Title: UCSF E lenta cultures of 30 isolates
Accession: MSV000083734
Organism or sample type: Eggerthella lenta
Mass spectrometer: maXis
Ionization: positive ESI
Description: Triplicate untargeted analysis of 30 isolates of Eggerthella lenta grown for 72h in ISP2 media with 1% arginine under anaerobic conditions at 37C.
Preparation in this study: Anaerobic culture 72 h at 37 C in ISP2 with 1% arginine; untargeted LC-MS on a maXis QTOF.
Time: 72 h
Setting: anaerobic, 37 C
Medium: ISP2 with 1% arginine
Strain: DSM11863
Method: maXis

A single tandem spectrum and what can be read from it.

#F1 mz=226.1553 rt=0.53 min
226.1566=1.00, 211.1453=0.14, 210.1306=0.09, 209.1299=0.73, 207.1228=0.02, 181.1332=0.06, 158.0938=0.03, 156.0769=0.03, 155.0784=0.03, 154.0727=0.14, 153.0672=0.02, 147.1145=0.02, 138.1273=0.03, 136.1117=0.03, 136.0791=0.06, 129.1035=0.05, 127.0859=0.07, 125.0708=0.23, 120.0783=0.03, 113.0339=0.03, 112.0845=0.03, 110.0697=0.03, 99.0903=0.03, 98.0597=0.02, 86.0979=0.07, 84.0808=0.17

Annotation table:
F1 (226.1553): Ion C11H20N3O2+, likely [M+H]+ of C11H19N3O2; structure open.
Annotated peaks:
226.1566 precursor
209.1299 C11H17N2O2+ (NH3 lost)
181.1332 C10H17N2O+ (CH3NO lost)
138.1273 C9H16N+ (C2H4N2O2 lost)
129.1035 C6H13N2O+ (C5H7NO lost)
127.0859 C6H11N2O+ (C5H9NO lost)
125.0708 C6H9N2O+ (C5H11NO lost)
84.0808 C5H10N+ (C6H10N2O2 lost)
Ranked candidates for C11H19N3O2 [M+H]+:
NCCCCC1NC(=O)C2CCCN2C1=O, p=37%
something else, p=63%
